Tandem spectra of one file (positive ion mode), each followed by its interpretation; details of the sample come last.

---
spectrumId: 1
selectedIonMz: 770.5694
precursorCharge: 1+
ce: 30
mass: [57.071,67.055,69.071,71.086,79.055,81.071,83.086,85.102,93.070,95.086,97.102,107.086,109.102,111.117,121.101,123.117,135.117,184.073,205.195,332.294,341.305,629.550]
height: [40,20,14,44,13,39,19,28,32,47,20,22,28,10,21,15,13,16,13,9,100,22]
The ion is C43H81NO8P+. Likely class: Glycerophospholipids. Elutes at 1307 s.
Peak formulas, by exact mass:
m/z 629.550 C41H73O4+
m/z 341.305 C21H41O3+
m/z 332.294 C22H38NO+
m/z 205.195 C15H25+
m/z 184.073 C5H15NO4P+
m/z 135.117 C10H15+
m/z 123.117 C9H15+
m/z 121.101 C9H13+
m/z 111.117 C8H15+
m/z 109.102 C8H13+
m/z 107.086 C8H11+
m/z 97.102 C7H13+
m/z 95.086 C7H11+
m/z 93.070 C7H9+
m/z 85.102 C6H13+
m/z 83.086 C6H11+
m/z 81.071 C6H9+
m/z 79.055 C6H7+
m/z 71.086 C5H11+
m/z 69.071 C5H9+
m/z 67.055 C5H7+
m/z 57.071 C4H9+

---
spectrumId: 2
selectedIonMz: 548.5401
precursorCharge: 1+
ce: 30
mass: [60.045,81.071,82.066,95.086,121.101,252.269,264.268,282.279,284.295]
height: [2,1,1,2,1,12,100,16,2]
Head-group and chain ions give ceramide: Cer 18:1;O2/18:0, C36H71NO3, [M+H-H2O]+. Double-bond positions are not determined. Elutes at 1308 s.
Peak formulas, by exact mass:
m/z 282.279 C18H36NO+
m/z 264.268 C18H34N+
m/z 252.269 C17H34N+

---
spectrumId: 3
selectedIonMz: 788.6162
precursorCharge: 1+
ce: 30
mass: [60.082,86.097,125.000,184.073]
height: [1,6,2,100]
Lipid PC 36:1 (C44H86NO8P, [M+H]+); chains and positions are not fixed. Elutes at 1313 s.
Peak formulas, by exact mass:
m/z 184.073 C5H15NO4P+
m/z 86.097 C5H12N+

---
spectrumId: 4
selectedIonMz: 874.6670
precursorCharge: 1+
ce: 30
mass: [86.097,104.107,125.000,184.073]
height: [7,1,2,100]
Likely formula C52H92NO7P ([M+H]+, ion C52H93NO7P+). Likely class: Glycerophospholipids. Elutes at 1315 s.
Peak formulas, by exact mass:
m/z 184.073 C5H15NO4P+
m/z 86.097 C5H12N+

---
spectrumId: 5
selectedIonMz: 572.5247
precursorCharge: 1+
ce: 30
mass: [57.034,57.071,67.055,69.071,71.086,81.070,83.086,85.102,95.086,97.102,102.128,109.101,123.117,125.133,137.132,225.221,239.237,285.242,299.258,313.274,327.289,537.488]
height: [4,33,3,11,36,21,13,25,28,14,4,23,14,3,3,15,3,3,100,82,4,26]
DG 15:0_16:0, C34H66O5, [M+NH4]+; diacylglycerol by its class-specific fragments. Elutes at 1315 s.
Peak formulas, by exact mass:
m/z 537.488 C34H65O4+ (H2O + NH3 lost)
m/z 327.289 C20H39O3+
m/z 313.274 C19H37O3+
m/z 299.258 C18H35O3+
m/z 225.221 C15H29O+
m/z 123.117 C9H15+
m/z 109.101 C8H13+
m/z 102.128 C6H16N+
m/z 97.102 C7H13+
m/z 95.086 C7H11+
m/z 85.102 C6H13+
m/z 83.086 C6H11+
m/z 81.070 C6H9+
m/z 71.086 C5H11+
m/z 69.071 C5H9+
m/z 57.071 C4H9+

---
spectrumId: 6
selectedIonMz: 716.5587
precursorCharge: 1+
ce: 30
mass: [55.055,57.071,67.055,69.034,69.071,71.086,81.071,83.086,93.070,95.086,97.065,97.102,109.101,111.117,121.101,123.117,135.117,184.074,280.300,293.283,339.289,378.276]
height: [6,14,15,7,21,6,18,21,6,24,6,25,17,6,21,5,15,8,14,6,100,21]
The ion is C40H79NO7P+. Elutes at 1317 s.
Peak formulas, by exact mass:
m/z 378.276 C19H41NO4P+
m/z 339.289 C21H39O3+
m/z 293.283 C20H37O+
m/z 280.300 C19H38N+
m/z 184.074 C5H15NO4P+
m/z 135.117 C10H15+
m/z 123.117 C9H15+
m/z 121.101 C9H13+
m/z 111.117 C8H15+
m/z 109.101 C8H13+
m/z 97.102 C7H13+
m/z 97.065 C6H9O+
m/z 95.086 C7H11+
m/z 93.070 C7H9+
m/z 83.086 C6H11+
m/z 81.071 C6H9+
m/z 71.086 C5H11+
m/z 69.071 C5H9+
m/z 69.034 C4H5O+
m/z 67.055 C5H7+
m/z 57.071 C4H9+
m/z 55.055 C4H7+

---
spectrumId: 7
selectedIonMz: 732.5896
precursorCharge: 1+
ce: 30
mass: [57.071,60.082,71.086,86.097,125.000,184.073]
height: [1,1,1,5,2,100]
[M+H]+ of PC O-33:1, C41H82NO7P (rule-based lipid annotation). Elutes at 1318 s.
Peak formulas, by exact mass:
m/z 184.073 C5H15NO4P+
m/z 86.097 C5H12N+

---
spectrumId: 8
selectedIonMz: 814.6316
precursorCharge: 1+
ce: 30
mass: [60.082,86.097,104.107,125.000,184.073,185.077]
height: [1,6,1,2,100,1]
Level 3: PC 38:2 | C46H88NO8P | [M+H]+. Elutes at 1319 s.
Peak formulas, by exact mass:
m/z 184.073 C5H15NO4P+
m/z 86.097 C5H12N+

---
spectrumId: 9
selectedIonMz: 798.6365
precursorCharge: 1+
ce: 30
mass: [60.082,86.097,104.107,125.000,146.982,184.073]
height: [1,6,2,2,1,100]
Level 3: PC O-38:3 | C46H88NO7P | [M+H]+. Elutes at 1321 s.
Peak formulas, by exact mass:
m/z 184.073 C5H15NO4P+
m/z 86.097 C5H12N+

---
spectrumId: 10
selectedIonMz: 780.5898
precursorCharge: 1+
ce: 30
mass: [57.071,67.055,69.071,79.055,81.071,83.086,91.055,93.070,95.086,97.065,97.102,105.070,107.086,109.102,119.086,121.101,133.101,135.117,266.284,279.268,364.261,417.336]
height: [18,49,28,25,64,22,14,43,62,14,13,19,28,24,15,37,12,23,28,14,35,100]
The ion is C45H83NO7P+. Likely class: Glycerophospholipids. Elutes at 1321 s.
Peak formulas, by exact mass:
m/z 417.336 C27H45O3+
m/z 364.261 C18H39NO4P+
m/z 279.268 C19H35O+
m/z 266.284 C18H36N+
m/z 135.117 C10H15+
m/z 133.101 C10H13+
m/z 121.101 C9H13+
m/z 119.086 C9H11+
m/z 109.102 C8H13+
m/z 107.086 C8H11+
m/z 105.070 C8H9+
m/z 97.102 C7H13+
m/z 97.065 C6H9O+
m/z 95.086 C7H11+
m/z 93.070 C7H9+
m/z 91.055 C7H7+
m/z 83.086 C6H11+
m/z 81.071 C6H9+
m/z 79.055 C6H7+
m/z 69.071 C5H9+
m/z 67.055 C5H7+
m/z 57.071 C4H9+

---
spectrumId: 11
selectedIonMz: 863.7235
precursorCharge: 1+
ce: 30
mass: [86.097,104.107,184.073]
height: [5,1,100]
The ion is C48H100N2O8P+. Likely class: Glycerophospholipids. Elutes at 1322 s.
Peak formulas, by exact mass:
m/z 184.073 C5H15NO4P+
m/z 86.097 C5H12N+

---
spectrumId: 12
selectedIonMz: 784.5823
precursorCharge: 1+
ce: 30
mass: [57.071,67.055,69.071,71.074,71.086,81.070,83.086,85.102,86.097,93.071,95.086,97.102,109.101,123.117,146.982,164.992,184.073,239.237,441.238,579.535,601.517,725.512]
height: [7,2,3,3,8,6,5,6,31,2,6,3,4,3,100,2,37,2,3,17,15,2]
C42H84NO8P, [M+Na]+: PC 34:0 or an isomer (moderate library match). Class: phosphatidylcholine. Elutes at 1324 s.
Peak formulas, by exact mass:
m/z 725.512 C39H75NaO8P+ (C3H9N lost)
m/z 601.517 C37H70NaO4+
m/z 146.982 C2H5NaO4P+
m/z 123.117 C9H15+
m/z 109.101 C8H13+
m/z 97.102 C7H13+
m/z 95.086 C7H11+
m/z 86.097 C5H12N+
m/z 85.102 C6H13+
m/z 83.086 C6H11+
m/z 81.070 C6H9+
m/z 71.086 C5H11+

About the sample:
Species: Homo sapiens
Mass spectrometer: Thermo Q Exactive Orbitrap
Preparation in this study: Cells scraped, lipids extracted with methanol/MTBE/water, upper phase dried; reversed-phase C18 LC on Thermo Q Exactive Orbitrap with positive/negative polarity switching.
This injection: strain: MiaPaCa-2; material: pancreatic cancer cells; extract: methanol/MTBE/water lipid extraction (upper MTBE phase); chromatography: Reversed phase; Cadenza CD-C18 HPLC column (3.0 μm) 2.0 mm i.d. x 150 mm length (Imtakt, CD025)
Project: The effects of cystine limitation stress adaptation (CLSA) to lipidomics changes in pancreatic cancer cells
